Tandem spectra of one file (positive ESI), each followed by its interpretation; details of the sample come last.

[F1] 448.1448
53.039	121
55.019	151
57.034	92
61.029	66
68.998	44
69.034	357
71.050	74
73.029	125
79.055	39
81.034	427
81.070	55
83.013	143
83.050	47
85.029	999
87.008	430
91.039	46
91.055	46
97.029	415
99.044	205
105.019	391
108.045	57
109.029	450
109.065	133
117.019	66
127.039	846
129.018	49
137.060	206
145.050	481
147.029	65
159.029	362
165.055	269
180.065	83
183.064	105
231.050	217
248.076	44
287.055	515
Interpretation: Ion C18H26NO12+, likely [M+NH4]+ of C18H22O12; structure open. Likely class: Organooxygen compounds. Collision energy 27.5.
Fragment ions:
m/z 53.039 C4H5+
m/z 55.019 C3H3O+
m/z 57.034 C3H5O+
m/z 61.029 C2H5O2+
m/z 68.998 C3HO2+
m/z 69.034 C4H5O+
m/z 71.050 C4H7O+
m/z 73.029 C3H5O2+
m/z 81.034 C5H5O+
m/z 81.070 C6H9+
m/z 83.013 C4H3O2+
m/z 83.050 C5H7O+
m/z 85.029 C4H5O2+
m/z 87.008 C3H3O3+
m/z 91.039 C3H7O3+
m/z 91.055 C7H7+
m/z 97.029 C5H5O2+
m/z 99.044 C5H7O2+
m/z 105.019 C3H5O4+
m/z 109.029 C6H5O2+
m/z 109.065 C7H9O+
m/z 117.019 C4H5O4+
m/z 127.039 C6H7O3+
m/z 129.018 C5H5O4+
m/z 137.060 C8H9O2+
m/z 145.050 C6H9O4+
m/z 147.029 C5H7O5+
m/z 159.029 C6H7O5+
m/z 165.055 C9H9O3+
m/z 180.065 C9H10NO3+
m/z 231.050 C9H11O7+
m/z 248.076 C9H14NO7+
m/z 287.055 C15H11O6+ loss of C3H15NO6

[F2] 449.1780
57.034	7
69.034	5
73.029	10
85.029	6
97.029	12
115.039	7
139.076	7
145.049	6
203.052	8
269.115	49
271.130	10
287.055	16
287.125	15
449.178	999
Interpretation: Ion C21H30NaO9+, likely [M+Na]+ of C21H30O9; structure open. Collision energy 27.5.
Fragment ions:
m/z 57.034 C3H5O+
m/z 69.034 C4H5O+
m/z 73.029 C3H5O2+
m/z 85.029 C4H5O2+
m/z 97.029 C5H5O2+
m/z 115.039 C5H7O3+
m/z 139.076 C8H11O2+
m/z 145.049 C6H9O4+
m/z 269.115 C15H18NaO3+ loss of C6H12O6
m/z 271.130 C15H20NaO3+ loss of C6H10O6
m/z 287.125 C15H20NaO4+ loss of C6H10O5
m/z 449.178 C21H30NaO9+ precursor

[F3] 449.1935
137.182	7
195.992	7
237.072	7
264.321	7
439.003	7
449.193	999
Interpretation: Not annotated. Collision energy 27.5.

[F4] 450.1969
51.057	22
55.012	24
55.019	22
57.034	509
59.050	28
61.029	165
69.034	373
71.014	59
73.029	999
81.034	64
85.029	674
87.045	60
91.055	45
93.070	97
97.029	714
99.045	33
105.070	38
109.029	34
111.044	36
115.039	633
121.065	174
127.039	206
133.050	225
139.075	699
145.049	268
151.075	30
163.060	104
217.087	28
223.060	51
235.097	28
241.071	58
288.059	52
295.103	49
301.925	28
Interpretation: Ion C19H32NO11+, likely [M+NH4]+ of C19H28O11; structure open. Likely class: Organooxygen compounds. Collision energy 27.5.
Fragment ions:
m/z 57.034 C3H5O+
m/z 61.029 C2H5O2+
m/z 69.034 C4H5O+
m/z 71.014 C3H3O2+
m/z 73.029 C3H5O2+
m/z 81.034 C5H5O+
m/z 85.029 C4H5O2+
m/z 87.045 C4H7O2+
m/z 91.055 C7H7+
m/z 93.070 C7H9+
m/z 97.029 C5H5O2+
m/z 115.039 C5H7O3+
m/z 121.065 C8H9O+
m/z 127.039 C6H7O3+
m/z 133.050 C5H9O4+
m/z 139.075 C8H11O2+
m/z 145.049 C6H9O4+
m/z 163.060 C6H11O5+
m/z 223.060 C11H11O5+
m/z 241.071 C11H13O6+
m/z 295.103 C11H19O9+ loss of C8H13NO2
Chance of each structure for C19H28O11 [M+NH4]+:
COc1cc(C)ccc1OC1OC(COC2OCC(O)C(O)C2O)C(O)C(O)C1O (in silico), p=0.15
other, p=0.85

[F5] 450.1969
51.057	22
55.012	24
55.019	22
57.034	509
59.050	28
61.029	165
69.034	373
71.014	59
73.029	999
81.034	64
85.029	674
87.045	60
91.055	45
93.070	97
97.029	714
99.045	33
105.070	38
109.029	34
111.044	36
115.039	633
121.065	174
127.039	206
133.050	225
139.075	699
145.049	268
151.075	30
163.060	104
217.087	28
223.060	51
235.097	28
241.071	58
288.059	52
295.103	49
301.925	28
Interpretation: Ion C19H32NO11+, likely [M+NH4]+ of C19H28O11; structure open. Likely class: Organooxygen compounds. Collision energy 27.5.
Fragment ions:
m/z 57.034 C3H5O+
m/z 61.029 C2H5O2+
m/z 69.034 C4H5O+
m/z 71.014 C3H3O2+
m/z 73.029 C3H5O2+
m/z 81.034 C5H5O+
m/z 85.029 C4H5O2+
m/z 87.045 C4H7O2+
m/z 91.055 C7H7+
m/z 93.070 C7H9+
m/z 97.029 C5H5O2+
m/z 115.039 C5H7O3+
m/z 121.065 C8H9O+
m/z 127.039 C6H7O3+
m/z 133.050 C5H9O4+
m/z 139.075 C8H11O2+
m/z 145.049 C6H9O4+
m/z 163.060 C6H11O5+
m/z 223.060 C11H11O5+
m/z 241.071 C11H13O6+
m/z 295.103 C11H19O9+ loss of C8H13NO2
Chance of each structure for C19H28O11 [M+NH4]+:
COc1cc(C)ccc1OC1OC(COC2OCC(O)C(O)C2O)C(O)C(O)C1O (in silico), p=0.15
other, p=0.85

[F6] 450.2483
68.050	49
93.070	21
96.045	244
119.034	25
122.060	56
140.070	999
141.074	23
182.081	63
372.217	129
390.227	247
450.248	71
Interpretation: Ion formula probably C24H36NO7+. Collision energy 27.5.
Fragment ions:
m/z 68.050 C4H6N+
m/z 96.045 C5H6NO+
m/z 122.060 C7H8NO+
m/z 140.070 C7H10NO2+
m/z 182.081 C9H12NO3+
m/z 372.217 C22H30NO4+ loss of C2H6O3
m/z 390.227 C22H32NO5+ loss of C2H4O2
m/z 450.248 C24H36NO7+ precursor

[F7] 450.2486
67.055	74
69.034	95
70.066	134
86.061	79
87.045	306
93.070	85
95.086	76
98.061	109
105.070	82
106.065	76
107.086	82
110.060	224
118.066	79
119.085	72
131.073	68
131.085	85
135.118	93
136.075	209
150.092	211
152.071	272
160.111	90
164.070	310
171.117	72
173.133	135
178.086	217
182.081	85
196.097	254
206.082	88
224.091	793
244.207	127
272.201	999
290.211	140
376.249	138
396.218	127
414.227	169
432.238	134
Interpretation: Ion C24H36NO7+, likely [M+H]+ of C24H35NO7; structure open. Collision energy 27.5.
Fragment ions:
m/z 67.055 C5H7+
m/z 69.034 C4H5O+
m/z 70.066 C4H8N+
m/z 86.061 C4H8NO+
m/z 87.045 C4H7O2+
m/z 93.070 C7H9+
m/z 95.086 C7H11+
m/z 98.061 C5H8NO+
m/z 105.070 C8H9+
m/z 106.065 C7H8N+
m/z 107.086 C8H11+
m/z 110.060 C6H8NO+
m/z 118.066 C8H8N+
m/z 119.085 C9H11+
m/z 131.085 C10H11+
m/z 135.118 C10H15+
m/z 136.075 C8H10NO+
m/z 150.092 C9H12NO+
m/z 152.071 C8H10NO2+
m/z 164.070 C9H10NO2+
m/z 171.117 C13H15+
m/z 173.133 C13H17+
m/z 178.086 C10H12NO2+
m/z 182.081 C9H12NO3+
m/z 196.097 C10H14NO3+
m/z 206.082 C11H12NO3+
m/z 224.091 C11H14NO4+
m/z 244.207 C17H26N+
m/z 272.201 C18H26NO+ loss of C6H10O6
m/z 290.211 C18H28NO2+ loss of C6H8O5
m/z 376.249 C22H34NO4+ loss of C2H2O3
m/z 396.218 C24H30NO4+ loss of 3 H2O
m/z 432.238 C24H34NO6+ loss of H2O

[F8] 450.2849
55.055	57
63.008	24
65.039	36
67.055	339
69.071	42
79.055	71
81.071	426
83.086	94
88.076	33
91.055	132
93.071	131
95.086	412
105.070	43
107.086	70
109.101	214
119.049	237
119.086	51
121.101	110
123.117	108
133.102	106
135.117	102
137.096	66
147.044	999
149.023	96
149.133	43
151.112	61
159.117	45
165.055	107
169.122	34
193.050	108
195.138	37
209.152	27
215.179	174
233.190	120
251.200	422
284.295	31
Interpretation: Ion C25H40NO6+, likely [M+NH4]+ of C25H36O6; structure open. Collision energy 27.5.
Fragment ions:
m/z 55.055 C4H7+
m/z 67.055 C5H7+
m/z 69.071 C5H9+
m/z 79.055 C6H7+
m/z 81.071 C6H9+
m/z 83.086 C6H11+
m/z 91.055 C7H7+
m/z 93.071 C7H9+
m/z 95.086 C7H11+
m/z 105.070 C8H9+
m/z 107.086 C8H11+
m/z 109.101 C8H13+
m/z 119.049 C8H7O+
m/z 119.086 C9H11+
m/z 121.101 C9H13+
m/z 123.117 C9H15+
m/z 133.102 C10H13+
m/z 135.117 C10H15+
m/z 137.096 C9H13O+
m/z 147.044 C9H7O2+
m/z 149.023 C8H5O3+
m/z 149.133 C11H17+
m/z 151.112 C10H15O+
m/z 159.117 C12H15+
m/z 165.055 C9H9O3+
m/z 193.050 C10H9O4+
m/z 215.179 C16H23+
m/z 233.190 C16H25O+
m/z 251.200 C16H27O2+ loss of C9H13NO4

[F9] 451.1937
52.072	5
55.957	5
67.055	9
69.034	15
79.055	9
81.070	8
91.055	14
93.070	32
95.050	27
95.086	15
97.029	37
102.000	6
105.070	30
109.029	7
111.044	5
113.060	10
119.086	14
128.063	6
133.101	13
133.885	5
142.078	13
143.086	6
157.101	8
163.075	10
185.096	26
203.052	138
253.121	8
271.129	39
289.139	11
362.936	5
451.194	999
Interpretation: Ion C21H32NaO9+, likely [M+Na]+ of C21H32O9; structure open. Collision energy 27.5.
Fragment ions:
m/z 67.055 C5H7+
m/z 69.034 C4H5O+
m/z 79.055 C6H7+
m/z 81.070 C6H9+
m/z 91.055 C7H7+
m/z 93.070 C7H9+
m/z 95.050 C6H7O+
m/z 95.086 C7H11+
m/z 97.029 C5H5O2+
m/z 105.070 C8H9+
m/z 109.029 C6H5O2+
m/z 113.060 C6H9O2+
m/z 119.086 C9H11+
m/z 133.101 C10H13+
m/z 143.086 C11H11+
m/z 157.101 C12H13+
m/z 163.075 C10H11O2+
m/z 185.096 C13H13O+
m/z 203.052 C6H12NaO6+
m/z 253.121 C15H18NaO2+ loss of C6H14O7
m/z 451.194 C21H32NaO9+ precursor

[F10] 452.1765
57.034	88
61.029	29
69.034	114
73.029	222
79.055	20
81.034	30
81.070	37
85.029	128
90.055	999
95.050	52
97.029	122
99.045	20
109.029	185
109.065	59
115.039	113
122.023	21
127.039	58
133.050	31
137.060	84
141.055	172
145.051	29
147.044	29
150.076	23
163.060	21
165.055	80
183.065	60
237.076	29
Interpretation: Composition C18H30NO12+; not identified further. Collision energy 27.5.
Fragment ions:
m/z 57.034 C3H5O+
m/z 69.034 C4H5O+
m/z 73.029 C3H5O2+
m/z 85.029 C4H5O2+
m/z 95.050 C6H7O+
m/z 97.029 C5H5O2+
m/z 109.029 C6H5O2+
m/z 109.065 C7H9O+
m/z 115.039 C5H7O3+
m/z 127.039 C6H7O3+
m/z 137.060 C8H9O2+
m/z 141.055 C7H9O3+
m/z 165.055 C9H9O3+
m/z 183.065 C9H11O4+

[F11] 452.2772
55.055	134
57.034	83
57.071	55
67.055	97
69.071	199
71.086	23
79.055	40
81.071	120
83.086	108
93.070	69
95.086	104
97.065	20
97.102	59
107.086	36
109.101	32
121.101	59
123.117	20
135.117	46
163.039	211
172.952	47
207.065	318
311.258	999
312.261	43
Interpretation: Lipid: LPE 16:1 (C21H42NO7P, [M+H]+). Double-bond position and branching are not determined. Collision energy 27.5.
Fragment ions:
m/z 55.055 C4H7+
m/z 57.034 C3H5O+
m/z 57.071 C4H9+
m/z 67.055 C5H7+
m/z 69.071 C5H9+
m/z 79.055 C6H7+
m/z 81.071 C6H9+
m/z 83.086 C6H11+
m/z 93.070 C7H9+
m/z 95.086 C7H11+
m/z 97.102 C7H13+
m/z 121.101 C9H13+
m/z 135.117 C10H15+
m/z 163.039 C9H7O3+
m/z 207.065 C11H11O4+
m/z 311.258 C19H35O3+ loss of C2H8NO4P

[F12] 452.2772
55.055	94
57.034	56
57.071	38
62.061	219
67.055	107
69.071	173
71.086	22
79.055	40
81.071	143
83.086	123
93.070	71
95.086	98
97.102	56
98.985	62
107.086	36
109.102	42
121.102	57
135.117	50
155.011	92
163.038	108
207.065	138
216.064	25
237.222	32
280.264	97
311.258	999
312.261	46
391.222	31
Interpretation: lysophosphatidylethanolamine; LPE 16:1; C21H42NO7P; [M+H]+. Double-bond position and branching are not determined. Collision energy 27.5.
Fragment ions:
m/z 55.055 C4H7+
m/z 57.034 C3H5O+
m/z 62.061 C2H8NO+
m/z 67.055 C5H7+
m/z 69.071 C5H9+
m/z 79.055 C6H7+
m/z 81.071 C6H9+
m/z 83.086 C6H11+
m/z 93.070 C7H9+
m/z 95.086 C7H11+
m/z 97.102 C7H13+
m/z 98.985 H4O4P+
m/z 109.102 C8H13+
m/z 121.102 C9H13+
m/z 135.117 C10H15+
m/z 155.011 C3H8O5P+
m/z 163.038 C9H7O3+
m/z 207.065 C11H11O4+
m/z 280.264 C18H34NO+ loss of C3H9O6P
m/z 311.258 C19H35O3+ loss of C2H8NO4P

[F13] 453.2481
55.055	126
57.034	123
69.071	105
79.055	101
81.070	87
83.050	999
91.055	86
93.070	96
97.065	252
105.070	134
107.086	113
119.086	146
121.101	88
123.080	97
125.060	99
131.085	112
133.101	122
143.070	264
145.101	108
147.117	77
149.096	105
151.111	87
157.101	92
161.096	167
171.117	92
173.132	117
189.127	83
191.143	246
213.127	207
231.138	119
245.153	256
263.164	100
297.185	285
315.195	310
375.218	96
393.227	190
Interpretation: Composition C24H37O8+; not identified further. Collision energy 27.5.
Fragment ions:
m/z 55.055 C4H7+
m/z 57.034 C3H5O+
m/z 69.071 C5H9+
m/z 79.055 C6H7+
m/z 81.070 C6H9+
m/z 83.050 C5H7O+
m/z 91.055 C7H7+
m/z 93.070 C7H9+
m/z 97.065 C6H9O+
m/z 105.070 C8H9+
m/z 107.086 C8H11+
m/z 119.086 C9H11+
m/z 121.101 C9H13+
m/z 123.080 C8H11O+
m/z 125.060 C7H9O2+
m/z 131.085 C10H11+
m/z 133.101 C10H13+
m/z 143.070 C7H11O3+
m/z 145.101 C11H13+
m/z 147.117 C11H15+
m/z 149.096 C10H13O+
m/z 151.111 C10H15O+
m/z 157.101 C12H13+
m/z 161.096 C11H13O+
m/z 171.117 C13H15+
m/z 173.132 C13H17+
m/z 189.127 C13H17O+
m/z 191.143 C13H19O+
m/z 213.127 C15H17O+
m/z 231.138 C15H19O2+
m/z 245.153 C16H21O2+
m/z 315.195 C20H27O3+ loss of C4H10O5
m/z 375.218 C22H31O5+ loss of C2H6O3
m/z 393.227 C22H33O6+ loss of C2H4O2

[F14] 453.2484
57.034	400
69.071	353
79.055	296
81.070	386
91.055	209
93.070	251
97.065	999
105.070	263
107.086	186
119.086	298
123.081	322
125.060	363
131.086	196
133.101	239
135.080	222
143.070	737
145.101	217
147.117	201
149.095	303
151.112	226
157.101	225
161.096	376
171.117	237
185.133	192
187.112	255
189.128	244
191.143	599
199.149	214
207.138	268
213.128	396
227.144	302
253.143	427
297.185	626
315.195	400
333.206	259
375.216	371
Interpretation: Composition C24H37O8+; not identified further. Collision energy 27.5.
Fragment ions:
m/z 57.034 C3H5O+
m/z 69.071 C5H9+
m/z 79.055 C6H7+
m/z 81.070 C6H9+
m/z 91.055 C7H7+
m/z 93.070 C7H9+
m/z 97.065 C6H9O+
m/z 105.070 C8H9+
m/z 107.086 C8H11+
m/z 119.086 C9H11+
m/z 123.081 C8H11O+
m/z 125.060 C7H9O2+
m/z 131.086 C10H11+
m/z 133.101 C10H13+
m/z 135.080 C9H11O+
m/z 143.070 C7H11O3+
m/z 145.101 C11H13+
m/z 147.117 C11H15+
m/z 149.095 C10H13O+
m/z 151.112 C10H15O+
m/z 157.101 C12H13+
m/z 161.096 C11H13O+
m/z 171.117 C13H15+
m/z 185.133 C14H17+
m/z 187.112 C13H15O+
m/z 189.128 C13H17O+
m/z 191.143 C13H19O+
m/z 199.149 C15H19+
m/z 207.138 C13H19O2+
m/z 213.128 C15H17O+
m/z 227.144 C16H19O+
m/z 315.195 C20H27O3+ loss of C4H10O5
m/z 333.206 C20H29O4+ loss of C4H8O4

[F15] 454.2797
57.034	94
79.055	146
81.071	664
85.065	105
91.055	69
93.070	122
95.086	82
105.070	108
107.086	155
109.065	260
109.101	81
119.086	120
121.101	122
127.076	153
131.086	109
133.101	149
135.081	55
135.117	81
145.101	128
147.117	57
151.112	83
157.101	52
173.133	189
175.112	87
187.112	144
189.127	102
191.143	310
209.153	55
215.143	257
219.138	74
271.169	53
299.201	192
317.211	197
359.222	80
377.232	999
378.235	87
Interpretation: Ion C24H40NO7+, likely [M+NH4]+ of C24H36O7; structure open. Collision energy 27.5.
Fragment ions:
m/z 57.034 C3H5O+
m/z 79.055 C6H7+
m/z 81.071 C6H9+
m/z 85.065 C5H9O+
m/z 91.055 C7H7+
m/z 93.070 C7H9+
m/z 95.086 C7H11+
m/z 105.070 C8H9+
m/z 107.086 C8H11+
m/z 109.065 C7H9O+
m/z 109.101 C8H13+
m/z 119.086 C9H11+
m/z 121.101 C9H13+
m/z 127.076 C7H11O2+
m/z 131.086 C10H11+
m/z 133.101 C10H13+
m/z 135.081 C9H11O+
m/z 135.117 C10H15+
m/z 145.101 C11H13+
m/z 147.117 C11H15+
m/z 151.112 C10H15O+
m/z 157.101 C12H13+
m/z 173.133 C13H17+
m/z 175.112 C12H15O+
m/z 187.112 C13H15O+
m/z 189.127 C13H17O+
m/z 191.143 C13H19O+
m/z 209.153 C13H21O2+
m/z 215.143 C15H19O+
m/z 219.138 C14H19O2+
m/z 317.211 C20H29O3+ loss of C4H11NO4
m/z 359.222 C22H31O4+ loss of C2H9NO3
m/z 377.232 C22H33O5+ loss of C2H7NO2

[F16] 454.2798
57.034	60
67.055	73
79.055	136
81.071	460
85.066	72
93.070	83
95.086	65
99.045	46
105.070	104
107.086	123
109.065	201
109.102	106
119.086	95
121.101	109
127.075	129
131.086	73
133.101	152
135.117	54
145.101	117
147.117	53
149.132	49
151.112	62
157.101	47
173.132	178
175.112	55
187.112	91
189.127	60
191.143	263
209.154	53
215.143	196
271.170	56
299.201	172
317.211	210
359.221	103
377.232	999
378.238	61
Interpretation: Ion C24H40NO7+, likely [M+NH4]+ of C24H36O7; structure open. Likely class: Prenol lipids. Collision energy 27.5.
Fragment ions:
m/z 57.034 C3H5O+
m/z 67.055 C5H7+
m/z 79.055 C6H7+
m/z 81.071 C6H9+
m/z 85.066 C5H9O+
m/z 93.070 C7H9+
m/z 95.086 C7H11+
m/z 99.045 C5H7O2+
m/z 105.070 C8H9+
m/z 107.086 C8H11+
m/z 109.065 C7H9O+
m/z 109.102 C8H13+
m/z 119.086 C9H11+
m/z 121.101 C9H13+
m/z 127.075 C7H11O2+
m/z 131.086 C10H11+
m/z 133.101 C10H13+
m/z 135.117 C10H15+
m/z 145.101 C11H13+
m/z 147.117 C11H15+
m/z 149.132 C11H17+
m/z 151.112 C10H15O+
m/z 157.101 C12H13+
m/z 173.132 C13H17+
m/z 175.112 C12H15O+
m/z 187.112 C13H15O+
m/z 189.127 C13H17O+
m/z 191.143 C13H19O+
m/z 209.154 C13H21O2+
m/z 215.143 C15H19O+
m/z 317.211 C20H29O3+ loss of C4H11NO4
m/z 359.221 C22H31O4+ loss of C2H9NO3
m/z 377.232 C22H33O5+ loss of C2H7NO2

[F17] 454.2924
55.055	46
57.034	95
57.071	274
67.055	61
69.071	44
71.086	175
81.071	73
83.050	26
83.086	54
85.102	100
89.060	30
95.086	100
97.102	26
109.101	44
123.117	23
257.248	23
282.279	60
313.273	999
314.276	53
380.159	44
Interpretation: Lipid: LPE 16:0 (C21H44NO7P, [M+H]+). Collision energy 27.5.
Fragment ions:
m/z 55.055 C4H7+
m/z 57.034 C3H5O+
m/z 57.071 C4H9+
m/z 67.055 C5H7+
m/z 69.071 C5H9+
m/z 71.086 C5H11+
m/z 81.071 C6H9+
m/z 83.086 C6H11+
m/z 85.102 C6H13+
m/z 95.086 C7H11+
m/z 109.101 C8H13+
m/z 282.279 C18H36NO+ loss of C3H9O6P
m/z 313.273 C19H37O3+ loss of C2H8NO4P

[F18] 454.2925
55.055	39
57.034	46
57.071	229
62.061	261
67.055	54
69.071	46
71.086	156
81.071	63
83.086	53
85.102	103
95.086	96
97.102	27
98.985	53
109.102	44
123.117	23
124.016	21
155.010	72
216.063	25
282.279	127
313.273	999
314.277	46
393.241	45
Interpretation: LPE 16:0, C21H44NO7P, [M+H]+; lysophosphatidylethanolamine by its class-specific fragments. Collision energy 27.5.
Fragment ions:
m/z 57.034 C3H5O+
m/z 57.071 C4H9+
m/z 62.061 C2H8NO+
m/z 67.055 C5H7+
m/z 69.071 C5H9+
m/z 71.086 C5H11+
m/z 81.071 C6H9+
m/z 83.086 C6H11+
m/z 85.102 C6H13+
m/z 95.086 C7H11+
m/z 98.985 H4O4P+
m/z 109.102 C8H13+
m/z 155.010 C3H8O5P+
m/z 282.279 C18H36NO+ loss of C3H9O6P
m/z 313.273 C19H37O3+ loss of C2H8NO4P
m/z 393.241 C19H38O6P+ loss of C2H7NO

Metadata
Source given for the study: Leonurus japonicus
Instrument: Q Exactive
Study: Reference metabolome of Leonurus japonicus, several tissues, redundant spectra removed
